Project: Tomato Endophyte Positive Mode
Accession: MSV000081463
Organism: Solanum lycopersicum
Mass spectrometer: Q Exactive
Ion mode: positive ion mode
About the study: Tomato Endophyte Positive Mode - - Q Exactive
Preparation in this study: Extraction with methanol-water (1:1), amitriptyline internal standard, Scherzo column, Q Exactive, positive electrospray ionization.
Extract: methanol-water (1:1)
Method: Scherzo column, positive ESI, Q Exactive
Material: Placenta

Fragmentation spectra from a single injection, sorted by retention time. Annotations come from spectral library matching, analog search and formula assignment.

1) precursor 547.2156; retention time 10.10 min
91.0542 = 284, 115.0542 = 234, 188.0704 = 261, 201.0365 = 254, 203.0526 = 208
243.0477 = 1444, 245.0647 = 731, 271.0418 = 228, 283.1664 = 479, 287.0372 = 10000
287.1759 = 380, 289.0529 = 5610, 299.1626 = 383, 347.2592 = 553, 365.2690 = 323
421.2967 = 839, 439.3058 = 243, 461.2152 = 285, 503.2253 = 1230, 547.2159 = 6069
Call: Likely formula C26H36O11 ([M+Na]+, ion C26H36NaO11+). Confidence 0.99.

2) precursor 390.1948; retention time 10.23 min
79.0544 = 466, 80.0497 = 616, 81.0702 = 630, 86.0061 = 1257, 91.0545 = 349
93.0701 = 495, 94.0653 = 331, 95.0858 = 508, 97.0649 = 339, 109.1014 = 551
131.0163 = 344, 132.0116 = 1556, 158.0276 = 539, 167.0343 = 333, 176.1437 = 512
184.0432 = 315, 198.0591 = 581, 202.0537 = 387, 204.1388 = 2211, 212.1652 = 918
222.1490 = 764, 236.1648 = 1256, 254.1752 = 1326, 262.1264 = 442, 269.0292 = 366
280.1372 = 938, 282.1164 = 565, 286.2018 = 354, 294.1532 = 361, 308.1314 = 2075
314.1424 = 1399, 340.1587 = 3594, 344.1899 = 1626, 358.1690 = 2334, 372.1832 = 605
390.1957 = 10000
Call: Main product ions: 358.1690 C17H28NO5S+, 340.1587 C17H26NO4S+. Likely formula C18H31NO6S ([M+H]+, ion C18H32NO6S+). Confidence 0.92.

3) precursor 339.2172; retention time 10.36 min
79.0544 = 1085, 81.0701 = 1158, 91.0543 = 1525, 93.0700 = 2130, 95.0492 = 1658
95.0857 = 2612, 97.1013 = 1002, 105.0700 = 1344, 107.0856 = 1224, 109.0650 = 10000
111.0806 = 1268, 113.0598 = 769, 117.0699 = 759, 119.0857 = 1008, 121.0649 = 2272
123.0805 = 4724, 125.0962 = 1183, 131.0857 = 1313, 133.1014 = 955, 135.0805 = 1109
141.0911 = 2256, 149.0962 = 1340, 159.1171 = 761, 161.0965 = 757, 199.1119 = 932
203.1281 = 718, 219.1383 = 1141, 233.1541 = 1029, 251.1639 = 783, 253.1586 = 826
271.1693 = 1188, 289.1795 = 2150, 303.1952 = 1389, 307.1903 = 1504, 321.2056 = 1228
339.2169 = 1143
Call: Ion formula C19H31O5+; adduct and structure open. Confidence 1.00.

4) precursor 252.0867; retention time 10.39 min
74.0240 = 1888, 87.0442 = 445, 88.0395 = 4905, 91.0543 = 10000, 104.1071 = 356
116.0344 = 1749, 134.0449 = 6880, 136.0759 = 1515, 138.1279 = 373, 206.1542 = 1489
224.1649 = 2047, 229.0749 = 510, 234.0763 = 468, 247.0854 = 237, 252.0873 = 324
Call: Peaks explained: 134.0449 C4H8NO4+, 91.0543 C7H7+. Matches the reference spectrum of Phenylacetylaspartic acid. Formula C12H13NO5, ion [M+H]+, structure O=C(O)CC(NC(=O)Cc1ccccc1)C(=O)O.

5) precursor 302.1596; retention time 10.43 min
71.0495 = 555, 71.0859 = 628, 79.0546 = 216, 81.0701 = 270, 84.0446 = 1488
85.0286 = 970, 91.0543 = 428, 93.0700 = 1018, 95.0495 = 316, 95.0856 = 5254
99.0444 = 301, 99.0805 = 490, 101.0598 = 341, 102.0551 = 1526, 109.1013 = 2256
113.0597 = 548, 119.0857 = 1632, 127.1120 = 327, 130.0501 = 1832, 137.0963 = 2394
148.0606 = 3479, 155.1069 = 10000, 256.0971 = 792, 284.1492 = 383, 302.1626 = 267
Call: Likely formula C14H23NO6 ([M+H]+, ion C14H24NO6+). Class: Carboxylic acids and derivatives. Confidence 0.92.

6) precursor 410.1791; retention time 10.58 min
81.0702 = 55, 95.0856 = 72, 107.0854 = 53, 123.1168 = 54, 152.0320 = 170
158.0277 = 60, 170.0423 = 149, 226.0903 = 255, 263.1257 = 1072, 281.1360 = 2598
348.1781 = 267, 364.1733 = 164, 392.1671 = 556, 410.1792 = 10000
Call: Main product ions: 392.1671 C18H27NNaO7+, 364.1733 C17H27NNaO6+, 348.1781 C17H27NNaO5+, 281.1360 C13H22NaO5+, 263.1257 C13H20NaO4+, 152.0320 C5H7NNaO3+. Likely formula C18H29NO8 ([M+Na]+, ion C18H29NNaO8+). Class: Carboxylic acids and derivatives. Confidence 0.95.

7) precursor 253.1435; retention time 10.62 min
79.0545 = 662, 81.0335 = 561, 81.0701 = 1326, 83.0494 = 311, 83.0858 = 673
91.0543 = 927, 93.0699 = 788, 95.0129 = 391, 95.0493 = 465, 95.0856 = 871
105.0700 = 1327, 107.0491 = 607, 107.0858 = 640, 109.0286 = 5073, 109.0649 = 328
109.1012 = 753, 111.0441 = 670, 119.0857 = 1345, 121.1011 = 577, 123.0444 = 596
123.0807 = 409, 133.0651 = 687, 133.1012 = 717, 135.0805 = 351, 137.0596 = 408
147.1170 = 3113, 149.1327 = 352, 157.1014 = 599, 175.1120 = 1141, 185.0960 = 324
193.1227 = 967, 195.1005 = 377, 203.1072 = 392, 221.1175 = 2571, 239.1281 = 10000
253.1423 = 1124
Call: Main product ions: 239.1281 C13H19O4+, 147.1170 C11H15+, 109.0286 C6H5O2+. Likely formula C14H20O4 ([M+H]+, ion C14H21O4+). Confidence 0.95.
Structure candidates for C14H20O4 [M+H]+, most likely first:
  methyl 8-(5-formylfuran-2-yl)octanoate, COC(=O)CCCCCCCc1ccc(C=O)o1 (0.26)
  something else (0.74)

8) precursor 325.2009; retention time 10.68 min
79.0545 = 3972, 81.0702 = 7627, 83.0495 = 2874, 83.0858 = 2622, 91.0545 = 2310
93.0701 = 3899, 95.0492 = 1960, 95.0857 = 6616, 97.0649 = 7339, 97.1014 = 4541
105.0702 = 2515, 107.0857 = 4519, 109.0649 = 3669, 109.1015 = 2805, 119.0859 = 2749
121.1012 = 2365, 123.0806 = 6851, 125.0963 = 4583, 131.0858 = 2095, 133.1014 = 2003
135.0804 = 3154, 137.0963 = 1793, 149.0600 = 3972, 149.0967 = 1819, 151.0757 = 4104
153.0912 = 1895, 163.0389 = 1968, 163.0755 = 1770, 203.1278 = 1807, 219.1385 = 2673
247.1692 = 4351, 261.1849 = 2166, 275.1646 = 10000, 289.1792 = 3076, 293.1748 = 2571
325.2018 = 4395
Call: Likely formula C18H28O5 ([M+H]+, ion C18H29O5+). Confidence 0.82.
